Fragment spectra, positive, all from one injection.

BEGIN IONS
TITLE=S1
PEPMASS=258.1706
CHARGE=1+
85.0302 80
85.0652 49 C5H9O+ (loss of C8H15NO3)
86.0599 109 C4H8NO+ (loss of C9H16O3)
87.0420 92
90.0548 64 C3H8NO2+ (loss of C10H16O2)
95.0844 178
98.0669 43
104.0695 236
109.1018 150 C8H13+ (loss of C5H11NO4)
111.0795 49 C7H11O+ (loss of C6H13NO3)
117.0581 52
131.0465 47
139.0431 51
142.0778 45
155.1071 999 C9H15O2+ (loss of C4H9NO2)
156.1060 138
160.0455 47
167.0702 51
169.0605 52
173.0766 49
174.0569 52
184.1590 43
194.1476 41
198.0820 51
198.1391 45
201.0421 49
203.0797 58
215.1104 45
216.1664 62
225.1484 62
232.0750 49
234.0504 49
240.1568 185
241.1655 131
253.0702 65
258.1714 458 precursor
END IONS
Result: Ion formula C13H24NO4+; adduct and structure open. (p = 0.91). Retention 198 s.

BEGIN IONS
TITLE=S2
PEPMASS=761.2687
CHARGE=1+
155.0707 46 C8H11O3+
167.0728 55
181.0498 999 C9H9O4+
182.0529 175
199.0628 84
205.0874 42
217.0850 54 C13H13O3+
265.1035 58
325.0912 103 C15H17O8+
343.1039 239
344.1108 101 C15H20O9+•
383.1492 47 C22H23O6+
401.1631 59
402.1633 51
757.4221 51
END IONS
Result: C37H45O17+; most likely C37H44O17 as [M+H]+. No structure assigned. Class: Lignan glycosides. (p = 0.93). Retention 206 s.
Chance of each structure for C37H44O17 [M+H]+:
- COc1cc(C(=O)OCC2OC(Oc3c(OC)cc(C4OCC5C(c6cc(OC)c(O)c(OC)c6)OCC45)cc3OC)C(O)C(O)C2O)cc(OC)c1O (in silico) (21%)
- not listed (79%)

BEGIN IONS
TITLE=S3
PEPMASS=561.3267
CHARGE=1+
83.0842 51
125.0961 185 C8H13O+
129.0905 47 C7H13O2+
139.0741 84
157.0854 156 C8H13O3+
171.1009 131 C9H15O3+
171.1403 145
175.0977 82
189.1118 139 C9H17O4+
213.1128 290 C11H17O4+
214.1161 61
227.1286 729 C12H19O4+
228.1352 100
231.1205 108
245.1389 156 C12H21O5+
313.2035 56
355.2101 473 C19H31O6+
356.2162 130
369.2254 237
370.2285 88
373.2227 829 C19H33O7+ (loss of C9H16O4)
374.2283 128
383.2060 116 C20H31O7+ (loss of C8H18O4)
387.2371 520 C20H35O7+ (loss of C8H14O4)
388.2358 109
401.2164 567 C20H33O8+ (loss of C8H16O3)
402.2187 125
415.2324 233 C21H35O8+ (loss of C7H14O3)
525.3070 549 C28H45O9+ (loss of 2 H2O)
526.3076 172
543.3157 999 C28H47O10+ (loss of H2O)
544.3154 348
545.3228 65
558.2919 82
559.3000 63
559.3402 110
END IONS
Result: Ion formula C28H49O11+; adduct and structure open. (p = 0.93). Retention 288 s.

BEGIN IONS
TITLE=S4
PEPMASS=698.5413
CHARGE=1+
89.0586 64
133.0856 74 C6H13O3+
311.2949 999 C20H39O2+
312.2985 173
419.2249 40
637.4930 57
681.5087 65
695.4729 88
696.4677 44
698.5431 251 precursor
END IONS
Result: Ion formula C36H76NO11+; adduct and structure open. Another ion of the same compound would help confirm this. (p = 0.91). Retention 476 s.
